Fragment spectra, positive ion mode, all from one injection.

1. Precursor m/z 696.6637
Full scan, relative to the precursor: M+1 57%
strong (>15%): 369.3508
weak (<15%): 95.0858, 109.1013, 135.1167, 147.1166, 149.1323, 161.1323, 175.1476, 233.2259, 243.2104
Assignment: Level 3: CE 20:1 | C47H82O2 | [M+NH4]+. Elutes at 18.1 min. Collision energy 25.
Peaks:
- 369.3508 C27H45+
- 243.2104 C18H27+
- 233.2259 C17H29+
- 175.1476 C13H19+
- 161.1323 C12H17+
- 149.1323 C11H17+
- 147.1166 C11H15+
- 135.1167 C10H15+
- 109.1013 C8H13+
- 95.0858 C7H11+

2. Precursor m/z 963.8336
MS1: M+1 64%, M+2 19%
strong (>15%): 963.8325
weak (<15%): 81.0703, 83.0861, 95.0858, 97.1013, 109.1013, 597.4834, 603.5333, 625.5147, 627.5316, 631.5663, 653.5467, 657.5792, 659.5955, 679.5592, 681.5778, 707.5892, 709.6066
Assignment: Tentative composition C61H112NaO6+. Elutes at 18.1 min. Collision energy 25.
Peaks:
- 963.8325 C61H112NaO6+ precursor
- 681.5778 C43H78NaO4+
- 659.5955 C41H80NaO4+
- 657.5792 C41H78NaO4+
- 653.5467 C41H74NaO4+
- 627.5316 C39H72NaO4+
- 109.1013 C8H13+
- 97.1013 C7H13+
- 95.0858 C7H11+
- 83.0861 C6H11+
- 81.0703 C6H9+

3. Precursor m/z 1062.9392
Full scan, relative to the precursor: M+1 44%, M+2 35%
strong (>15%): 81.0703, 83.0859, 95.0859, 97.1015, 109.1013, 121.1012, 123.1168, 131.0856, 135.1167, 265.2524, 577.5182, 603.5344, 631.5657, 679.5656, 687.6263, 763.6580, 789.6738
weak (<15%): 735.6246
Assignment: Ion C69H124NO6+, likely [M+NH4]+ of C69H120O6; structure open. Likely class: Glycerolipids. Elutes at 18.1 min. Collision energy 25.
Peaks:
- 789.6738 C53H89O4+
- 763.6580 C51H87O4+
- 679.5656 C45H75O4+
- 631.5657 C41H75O4+
- 603.5344 C39H71O4+
- 265.2524 C18H33O+
- 135.1167 C10H15+
- 131.0856 C10H11+
- 123.1168 C9H15+
- 121.1012 C9H13+
- 109.1013 C8H13+
- 97.1015 C7H13+
- 95.0859 C7H11+
- 83.0859 C6H11+
- 81.0703 C6H9+

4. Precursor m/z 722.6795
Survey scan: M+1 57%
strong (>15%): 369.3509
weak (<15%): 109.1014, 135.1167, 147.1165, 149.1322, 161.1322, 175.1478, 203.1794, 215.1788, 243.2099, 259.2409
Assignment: CE 22:2, C49H84O2, [M+NH4]+; cholesteryl ester by its class-specific fragments. Elutes at 18.1 min. Collision energy 25.
Peaks:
- 369.3509 C27H45+
- 215.1788 C16H23+
- 203.1794 C15H23+
- 175.1478 C13H19+
- 161.1322 C12H17+
- 149.1322 C11H17+
- 147.1165 C11H15+
- 135.1167 C10H15+
- 109.1014 C8H13+

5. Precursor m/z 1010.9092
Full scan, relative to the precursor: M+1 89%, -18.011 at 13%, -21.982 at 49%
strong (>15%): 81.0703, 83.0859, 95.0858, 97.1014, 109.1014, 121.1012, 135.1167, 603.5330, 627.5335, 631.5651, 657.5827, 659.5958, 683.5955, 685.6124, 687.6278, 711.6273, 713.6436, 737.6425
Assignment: Level 3: TG 62:5 | C65H116O6 | [M+NH4]+. Elutes at 18.1 min. Collision energy 25.
Peaks:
- 737.6425 C49H85O4+
- 713.6436 C47H85O4+
- 711.6273 C47H83O4+
- 687.6278 C45H83O4+
- 685.6124 C45H81O4+
- 683.5955 C45H79O4+
- 659.5958 C43H79O4+
- 657.5827 C43H77O4+
- 631.5651 C41H75O4+
- 627.5335 C41H71O4+
- 135.1167 C10H15+
- 121.1012 C9H13+
- 109.1014 C8H13+
- 97.1014 C7H13+
- 95.0858 C7H11+
- 83.0859 C6H11+
- 81.0703 C6H9+

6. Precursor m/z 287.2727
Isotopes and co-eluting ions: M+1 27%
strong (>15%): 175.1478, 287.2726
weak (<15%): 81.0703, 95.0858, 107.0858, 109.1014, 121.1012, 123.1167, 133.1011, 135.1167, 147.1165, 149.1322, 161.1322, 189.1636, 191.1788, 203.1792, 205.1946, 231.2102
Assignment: Ion formula C21H35+; adduct and structure open. Elutes at 18.2 min. Collision energy 25.
Peaks:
- 287.2726 C21H35+ precursor
- 231.2102 C17H27+
- 205.1946 C15H25+
- 203.1792 C15H23+
- 191.1788 C14H23+
- 189.1636 C14H21+
- 175.1478 C13H19+
- 161.1322 C12H17+
- 149.1322 C11H17+
- 147.1165 C11H15+
- 135.1167 C10H15+
- 133.1011 C10H13+
- 123.1167 C9H15+
- 121.1012 C9H13+
- 109.1014 C8H13+
- 107.0858 C8H11+
- 95.0858 C7H11+
- 81.0703 C6H9+

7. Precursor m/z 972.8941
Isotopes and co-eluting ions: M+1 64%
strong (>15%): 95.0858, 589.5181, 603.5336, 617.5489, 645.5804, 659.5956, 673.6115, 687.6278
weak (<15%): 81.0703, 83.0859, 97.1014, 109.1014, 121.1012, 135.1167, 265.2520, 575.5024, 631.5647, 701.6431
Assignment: Lipid: TG 59:3 (C62H114O6, [M+NH4]+). Elutes at 18.2 min. Collision energy 25.
Peaks:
- 701.6431 C46H85O4+
- 687.6278 C45H83O4+
- 673.6115 C44H81O4+
- 659.5956 C43H79O4+
- 645.5804 C42H77O4+
- 631.5647 C41H75O4+
- 617.5489 C40H73O4+
- 603.5336 C39H71O4+
- 589.5181 C38H69O4+
- 575.5024 C37H67O4+
- 265.2520 C18H33O+
- 135.1167 C10H15+
- 121.1012 C9H13+
- 109.1014 C8H13+
- 97.1014 C7H13+
- 95.0858 C7H11+
- 83.0859 C6H11+
- 81.0703 C6H9+

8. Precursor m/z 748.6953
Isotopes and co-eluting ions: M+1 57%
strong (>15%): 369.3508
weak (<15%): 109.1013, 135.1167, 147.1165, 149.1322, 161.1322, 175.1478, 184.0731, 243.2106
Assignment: [M+NH4]+ of CE 24:3, C51H86O2 (rule-based lipid annotation). Elutes at 18.2 min. Collision energy 25.
Peaks:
- 369.3508 C27H45+
- 243.2106 C18H27+
- 175.1478 C13H19+
- 161.1322 C12H17+
- 149.1322 C11H17+
- 147.1165 C11H15+
- 135.1167 C10H15+
- 109.1013 C8H13+

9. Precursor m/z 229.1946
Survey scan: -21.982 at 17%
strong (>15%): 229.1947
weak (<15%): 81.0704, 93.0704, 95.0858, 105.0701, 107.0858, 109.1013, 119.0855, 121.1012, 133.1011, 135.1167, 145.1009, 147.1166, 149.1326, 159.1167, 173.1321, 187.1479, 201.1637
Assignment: Ion formula C17H25+; adduct and structure open. Elutes at 18.2 min. Collision energy 25.
Peaks:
- 229.1947 C17H25+ precursor
- 201.1637 C15H21+
- 187.1479 C14H19+
- 173.1321 C13H17+
- 159.1167 C12H15+
- 149.1326 C11H17+
- 147.1166 C11H15+
- 145.1009 C11H13+
- 135.1167 C10H15+
- 133.1011 C10H13+
- 121.1012 C9H13+
- 119.0855 C9H11+
- 109.1013 C8H13+
- 107.0858 C8H11+
- 105.0701 C8H9+
- 95.0858 C7H11+
- 93.0704 C7H9+
- 81.0704 C6H9+

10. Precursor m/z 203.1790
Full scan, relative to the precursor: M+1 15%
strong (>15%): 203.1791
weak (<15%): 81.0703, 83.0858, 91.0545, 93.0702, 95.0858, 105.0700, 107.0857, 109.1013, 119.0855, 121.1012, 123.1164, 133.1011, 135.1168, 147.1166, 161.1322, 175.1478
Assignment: Ion formula C15H23+; adduct and structure open. Elutes at 18.2 min. Collision energy 25.
Peaks:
- 203.1791 C15H23+ precursor
- 175.1478 C13H19+
- 161.1322 C12H17+
- 147.1166 C11H15+
- 135.1168 C10H15+
- 133.1011 C10H13+
- 123.1164 C9H15+
- 121.1012 C9H13+
- 119.0855 C9H11+
- 109.1013 C8H13+
- 107.0857 C8H11+
- 105.0700 C8H9+
- 95.0858 C7H11+
- 93.0702 C7H9+
- 91.0545 C7H7+
- 83.0858 C6H11+
- 81.0703 C6H9+

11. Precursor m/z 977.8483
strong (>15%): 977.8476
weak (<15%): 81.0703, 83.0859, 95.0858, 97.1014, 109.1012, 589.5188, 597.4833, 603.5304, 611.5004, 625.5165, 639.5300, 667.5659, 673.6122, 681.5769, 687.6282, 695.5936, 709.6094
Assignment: Ion C62H114NaO6+, likely [M+Na]+ of C62H114O6; structure open. Likely class: Glycerolipids. Elutes at 18.2 min. Collision energy 25.
Peaks:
- 977.8476 C62H114NaO6+ precursor
- 709.6094 C45H82NaO4+
- 695.5936 C44H80NaO4+
- 625.5165 C39H70NaO4+
- 611.5004 C38H68NaO4+
- 109.1012 C8H13+
- 97.1014 C7H13+
- 95.0858 C7H11+
- 83.0859 C6H11+
- 81.0703 C6H9+

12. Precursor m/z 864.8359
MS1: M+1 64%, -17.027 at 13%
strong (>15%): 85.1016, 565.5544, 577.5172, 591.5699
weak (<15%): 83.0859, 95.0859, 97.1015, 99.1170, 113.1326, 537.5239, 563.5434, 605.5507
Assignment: Ion C55H110NO5+, likely [M+NH4]+ of C55H106O5; structure open. Likely class: Glycerolipids. Elutes at 18.2 min. Collision energy 25.
Peaks:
- 591.5699 C39H75O3+
- 565.5544 C37H73O3+
- 537.5239 C35H69O3+
- 113.1326 C8H17+
- 99.1170 C7H15+
- 97.1015 C7H13+
- 95.0859 C7H11+
- 85.1016 C6H13+
- 83.0859 C6H11+

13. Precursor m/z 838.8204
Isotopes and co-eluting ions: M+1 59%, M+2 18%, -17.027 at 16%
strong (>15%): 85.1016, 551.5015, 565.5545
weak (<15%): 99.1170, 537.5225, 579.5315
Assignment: Ion C53H108NO5+, likely [M+NH4]+ of C53H104O5; structure open. Likely class: Glycerolipids. Elutes at 18.2 min. Collision energy 25.
Peaks:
- 565.5545 C37H73O3+
- 99.1170 C7H15+
- 85.1016 C6H13+

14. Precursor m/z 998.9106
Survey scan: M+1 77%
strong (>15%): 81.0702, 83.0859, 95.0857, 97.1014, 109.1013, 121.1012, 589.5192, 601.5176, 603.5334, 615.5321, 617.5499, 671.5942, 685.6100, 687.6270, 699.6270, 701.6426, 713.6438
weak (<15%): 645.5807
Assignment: Lipid: TG 61:4 (C64H116O6, [M+NH4]+). Elutes at 18.2 min. Collision energy 25.
Peaks:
- 713.6438 C47H85O4+
- 701.6426 C46H85O4+
- 699.6270 C46H83O4+
- 687.6270 C45H83O4+
- 645.5807 C42H77O4+
- 617.5499 C40H73O4+
- 603.5334 C39H71O4+
- 601.5176 C39H69O4+
- 589.5192 C38H69O4+
- 121.1012 C9H13+
- 109.1013 C8H13+
- 97.1014 C7H13+
- 95.0857 C7H11+
- 83.0859 C6H11+
- 81.0702 C6H9+

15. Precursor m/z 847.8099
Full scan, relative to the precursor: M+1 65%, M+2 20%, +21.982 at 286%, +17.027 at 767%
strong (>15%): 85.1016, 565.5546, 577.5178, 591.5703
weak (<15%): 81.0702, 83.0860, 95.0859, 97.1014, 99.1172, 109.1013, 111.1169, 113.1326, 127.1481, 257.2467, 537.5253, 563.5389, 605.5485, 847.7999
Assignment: Tentative composition C55H107O5+. Elutes at 18.2 min. Collision energy 25.
Peaks:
- 591.5703 C39H75O3+
- 577.5178 C37H69O4+
- 565.5546 C37H73O3+
- 563.5389 C37H71O3+
- 537.5253 C35H69O3+
- 127.1481 C9H19+
- 113.1326 C8H17+
- 111.1169 C8H15+
- 109.1013 C8H13+
- 99.1172 C7H15+
- 97.1014 C7H13+
- 95.0859 C7H11+
- 85.1016 C6H13+
- 83.0860 C6H11+
- 81.0702 C6H9+

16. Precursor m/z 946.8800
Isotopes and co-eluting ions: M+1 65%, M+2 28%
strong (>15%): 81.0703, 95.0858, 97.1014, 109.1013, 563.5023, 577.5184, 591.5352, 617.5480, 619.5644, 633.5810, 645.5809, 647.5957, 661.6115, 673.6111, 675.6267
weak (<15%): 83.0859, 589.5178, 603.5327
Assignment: triacylglycerol; TG 57:2; C60H112O6; [M+NH4]+. Elutes at 18.2 min. Collision energy 25.
Peaks:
- 673.6111 C44H81O4+
- 661.6115 C43H81O4+
- 647.5957 C42H79O4+
- 645.5809 C42H77O4+
- 633.5810 C41H77O4+
- 619.5644 C40H75O4+
- 591.5352 C38H71O4+
- 589.5178 C38H69O4+
- 577.5184 C37H69O4+
- 563.5023 C36H67O4+
- 109.1013 C8H13+
- 97.1014 C7H13+
- 95.0858 C7H11+
- 83.0859 C6H11+
- 81.0703 C6H9+

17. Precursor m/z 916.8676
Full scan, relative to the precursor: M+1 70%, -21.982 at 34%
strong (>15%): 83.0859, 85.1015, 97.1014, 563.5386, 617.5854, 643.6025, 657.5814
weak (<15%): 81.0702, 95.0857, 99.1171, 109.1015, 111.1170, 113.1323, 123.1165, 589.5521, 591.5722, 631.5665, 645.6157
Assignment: Ion C59H114NO5+, likely [M+NH4]+ of C59H110O5; structure open. Elutes at 18.2 min. Collision energy 25.
Peaks:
- 643.6025 C43H79O3+
- 631.5665 C41H75O4+
- 617.5854 C41H77O3+
- 591.5722 C39H75O3+
- 563.5386 C37H71O3+
- 123.1165 C9H15+
- 113.1323 C8H17+
- 111.1170 C8H15+
- 109.1015 C8H13+
- 99.1171 C7H15+
- 97.1014 C7H13+
- 95.0857 C7H11+
- 85.1015 C6H13+
- 83.0859 C6H11+
- 81.0702 C6H9+

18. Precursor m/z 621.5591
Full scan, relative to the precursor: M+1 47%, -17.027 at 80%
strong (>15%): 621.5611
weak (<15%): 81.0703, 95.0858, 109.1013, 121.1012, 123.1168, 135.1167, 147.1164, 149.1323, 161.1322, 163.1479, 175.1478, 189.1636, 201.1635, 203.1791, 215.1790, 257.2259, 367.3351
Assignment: The ion is best explained as C43H73O2+. Elutes at 18.2 min. Collision energy 25.
Peaks:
- 621.5611 C43H73O2+ precursor
- 367.3351 C27H43+
- 257.2259 C19H29+
- 215.1790 C16H23+
- 203.1791 C15H23+
- 201.1635 C15H21+
- 189.1636 C14H21+
- 175.1478 C13H19+
- 163.1479 C12H19+
- 161.1322 C12H17+
- 149.1323 C11H17+
- 147.1164 C11H15+
- 135.1167 C10H15+
- 123.1168 C9H15+
- 121.1012 C9H13+
- 109.1013 C8H13+
- 95.0858 C7H11+
- 81.0703 C6H9+

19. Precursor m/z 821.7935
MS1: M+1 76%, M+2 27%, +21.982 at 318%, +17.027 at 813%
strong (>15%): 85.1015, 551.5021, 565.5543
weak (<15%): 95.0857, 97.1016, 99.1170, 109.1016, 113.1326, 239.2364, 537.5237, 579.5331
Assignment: Tentative composition C53H105O5+. Elutes at 18.2 min. Collision energy 25.
Peaks:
- 565.5543 C37H73O3+
- 551.5021 C35H67O4+
- 537.5237 C35H69O3+
- 239.2364 C16H31O+
- 113.1326 C8H17+
- 109.1016 C8H13+
- 99.1170 C7H15+
- 97.1016 C7H13+
- 95.0857 C7H11+
- 85.1015 C6H13+

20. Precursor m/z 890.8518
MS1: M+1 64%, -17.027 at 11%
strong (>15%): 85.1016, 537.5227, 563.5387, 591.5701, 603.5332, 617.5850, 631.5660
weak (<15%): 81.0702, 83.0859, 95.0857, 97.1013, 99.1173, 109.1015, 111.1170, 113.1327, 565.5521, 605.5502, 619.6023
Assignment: Tentative composition C57H112NO5+. Elutes at 18.3 min. Collision energy 25.
Peaks:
- 619.6023 C41H79O3+
- 605.5502 C39H73O4+
- 591.5701 C39H75O3+
- 563.5387 C37H71O3+
- 537.5227 C35H69O3+
- 113.1327 C8H17+
- 111.1170 C8H15+
- 109.1015 C8H13+
- 99.1173 C7H15+
- 97.1013 C7H13+
- 95.0857 C7H11+
- 85.1016 C6H13+
- 83.0859 C6H11+
- 81.0702 C6H9+

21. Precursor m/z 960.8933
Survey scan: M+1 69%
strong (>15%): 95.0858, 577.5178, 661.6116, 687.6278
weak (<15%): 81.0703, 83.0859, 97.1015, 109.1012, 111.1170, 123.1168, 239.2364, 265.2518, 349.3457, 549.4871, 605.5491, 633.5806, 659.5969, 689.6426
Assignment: triacylglycerol; TG 58:2; C61H114O6; [M+NH4]+. Elutes at 18.3 min. Collision energy 25.
Peaks:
- 689.6426 C45H85O4+
- 687.6278 C45H83O4+
- 661.6116 C43H81O4+
- 659.5969 C43H79O4+
- 633.5806 C41H77O4+
- 605.5491 C39H73O4+
- 577.5178 C37H69O4+
- 549.4871 C35H65O4+
- 349.3457 C24H45O+
- 239.2364 C16H31O+
- 123.1168 C9H15+
- 111.1170 C8H15+
- 109.1012 C8H13+
- 97.1015 C7H13+
- 95.0858 C7H11+
- 83.0859 C6H11+
- 81.0703 C6H9+

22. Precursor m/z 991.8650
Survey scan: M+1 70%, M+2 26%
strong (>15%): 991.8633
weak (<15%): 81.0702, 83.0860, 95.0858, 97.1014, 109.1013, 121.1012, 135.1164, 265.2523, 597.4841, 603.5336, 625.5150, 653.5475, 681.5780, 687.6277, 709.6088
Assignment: Tentative composition C63H116NaO6+. Elutes at 18.3 min. Collision energy 25.
Peaks:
- 991.8633 C63H116NaO6+ precursor
- 709.6088 C45H82NaO4+
- 681.5780 C43H78NaO4+
- 653.5475 C41H74NaO4+
- 597.4841 C37H66NaO4+
- 265.2523 C18H33O+
- 135.1164 C10H15+
- 121.1012 C9H13+
- 109.1013 C8H13+
- 97.1014 C7H13+
- 95.0858 C7H11+
- 83.0860 C6H11+
- 81.0702 C6H9+

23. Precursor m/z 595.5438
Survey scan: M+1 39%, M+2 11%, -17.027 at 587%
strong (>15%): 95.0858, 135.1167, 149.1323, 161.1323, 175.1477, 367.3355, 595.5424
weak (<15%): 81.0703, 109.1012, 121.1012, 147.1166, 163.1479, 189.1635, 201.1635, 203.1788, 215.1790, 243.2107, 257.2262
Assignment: The ion is best explained as C41H71O2+. Elutes at 18.3 min. Collision energy 25.
Peaks:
- 595.5424 C41H71O2+ precursor
- 367.3355 C27H43+
- 257.2262 C19H29+
- 243.2107 C18H27+
- 215.1790 C16H23+
- 203.1788 C15H23+
- 201.1635 C15H21+
- 189.1635 C14H21+
- 175.1477 C13H19+
- 163.1479 C12H19+
- 161.1323 C12H17+
- 149.1323 C11H17+
- 147.1166 C11H15+
- 135.1167 C10H15+
- 121.1012 C9H13+
- 109.1012 C8H13+
- 95.0858 C7H11+
- 81.0703 C6H9+

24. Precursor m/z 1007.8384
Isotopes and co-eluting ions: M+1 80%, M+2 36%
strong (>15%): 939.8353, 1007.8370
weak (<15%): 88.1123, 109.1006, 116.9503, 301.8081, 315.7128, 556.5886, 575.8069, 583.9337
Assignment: Tentative composition C63H116KO6+. Elutes at 18.3 min. Collision energy 25.
Peaks:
- 1007.8370 C63H116KO6+ precursor
- 939.8353 C61H111O6+
- 109.1006 C8H13+

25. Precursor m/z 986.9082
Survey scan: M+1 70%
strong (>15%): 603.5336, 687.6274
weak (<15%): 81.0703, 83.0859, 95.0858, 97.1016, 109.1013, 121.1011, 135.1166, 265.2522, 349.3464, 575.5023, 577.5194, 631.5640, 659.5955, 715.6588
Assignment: [M+NH4]+ of TG 60:3, C63H116O6 (rule-based lipid annotation). Elutes at 18.3 min. Collision energy 25.
Peaks:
- 715.6588 C47H87O4+
- 687.6274 C45H83O4+
- 603.5336 C39H71O4+
- 577.5194 C37H69O4+
- 575.5023 C37H67O4+
- 349.3464 C24H45O+
- 265.2522 C18H33O+
- 135.1166 C10H15+
- 121.1011 C9H13+
- 109.1013 C8H13+
- 97.1016 C7H13+
- 95.0858 C7H11+
- 83.0859 C6H11+
- 81.0703 C6H9+

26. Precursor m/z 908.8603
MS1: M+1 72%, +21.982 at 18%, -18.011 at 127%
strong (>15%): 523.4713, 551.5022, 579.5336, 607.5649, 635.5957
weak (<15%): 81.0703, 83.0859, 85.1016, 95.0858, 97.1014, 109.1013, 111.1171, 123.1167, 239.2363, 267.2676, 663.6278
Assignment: [M+NH4]+ of TG 54:0, C57H110O6 (rule-based lipid annotation). Elutes at 18.3 min. Collision energy 25.
Peaks:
- 663.6278 C43H83O4+
- 635.5957 C41H79O4+
- 607.5649 C39H75O4+
- 579.5336 C37H71O4+
- 551.5022 C35H67O4+
- 523.4713 C33H63O4+
- 267.2676 C18H35O+
- 239.2363 C16H31O+
- 123.1167 C9H15+
- 111.1171 C8H15+
- 109.1013 C8H13+
- 97.1014 C7H13+
- 95.0858 C7H11+
- 85.1016 C6H13+
- 83.0859 C6H11+
- 81.0703 C6H9+

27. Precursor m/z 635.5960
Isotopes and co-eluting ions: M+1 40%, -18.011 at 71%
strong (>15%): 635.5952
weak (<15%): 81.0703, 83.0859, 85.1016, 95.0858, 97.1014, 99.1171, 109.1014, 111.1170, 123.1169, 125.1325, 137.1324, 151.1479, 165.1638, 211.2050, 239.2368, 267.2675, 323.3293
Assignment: Level 4: C41H79O4+. May be an in-source fragment of scan 26. Elutes at 18.3 min. Collision energy 25.
Peaks:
- 635.5952 C41H79O4+ precursor
- 267.2675 C18H35O+
- 239.2368 C16H31O+
- 211.2050 C14H27O+
- 165.1638 C12H21+
- 151.1479 C11H19+
- 137.1324 C10H17+
- 125.1325 C9H17+
- 123.1169 C9H15+
- 111.1170 C8H15+
- 109.1014 C8H13+
- 99.1171 C7H15+
- 97.1014 C7H13+
- 95.0858 C7H11+
- 85.1016 C6H13+
- 83.0859 C6H11+
- 81.0703 C6H9+

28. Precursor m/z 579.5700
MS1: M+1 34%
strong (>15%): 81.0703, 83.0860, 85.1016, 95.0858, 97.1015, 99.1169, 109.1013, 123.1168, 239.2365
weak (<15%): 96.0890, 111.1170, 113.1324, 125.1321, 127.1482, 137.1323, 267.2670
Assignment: Precursor ion composition C38H75O3+; no structure assigned. Elutes at 18.3 min. Collision energy 25.
Peaks:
- 239.2365 C16H31O+
- 137.1323 C10H17+
- 127.1482 C9H19+
- 125.1321 C9H17+
- 123.1168 C9H15+
- 113.1324 C8H17+
- 111.1170 C8H15+
- 109.1013 C8H13+
- 99.1169 C7H15+
- 97.1015 C7H13+
- 95.0858 C7H11+
- 85.1016 C6H13+
- 83.0860 C6H11+
- 81.0703 C6H9+

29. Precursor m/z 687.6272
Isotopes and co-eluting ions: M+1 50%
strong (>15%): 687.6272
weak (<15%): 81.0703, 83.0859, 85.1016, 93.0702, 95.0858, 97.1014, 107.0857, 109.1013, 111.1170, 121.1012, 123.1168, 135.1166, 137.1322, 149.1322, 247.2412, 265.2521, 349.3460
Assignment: Ion formula C45H83O4+; adduct and structure open. Likely class: Glycerolipids. Co-elutes with scan 25, which gives this ion as a fragment: possibly formed in the source. Elutes at 18.3 min. Collision energy 25.
Peaks:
- 687.6272 C45H83O4+ precursor
- 349.3460 C24H45O+
- 265.2521 C18H33O+
- 149.1322 C11H17+
- 137.1322 C10H17+
- 135.1166 C10H15+
- 123.1168 C9H15+
- 121.1012 C9H13+
- 111.1170 C8H15+
- 109.1013 C8H13+
- 107.0857 C8H11+
- 97.1014 C7H13+
- 95.0858 C7H11+
- 93.0702 C7H9+
- 85.1016 C6H13+
- 83.0859 C6H11+
- 81.0703 C6H9+

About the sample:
Source: Homo sapiens
MS platform: ABI Sciex 6600 TripleTOF
Genotype: wild type
Material: Cultured cells
Strain: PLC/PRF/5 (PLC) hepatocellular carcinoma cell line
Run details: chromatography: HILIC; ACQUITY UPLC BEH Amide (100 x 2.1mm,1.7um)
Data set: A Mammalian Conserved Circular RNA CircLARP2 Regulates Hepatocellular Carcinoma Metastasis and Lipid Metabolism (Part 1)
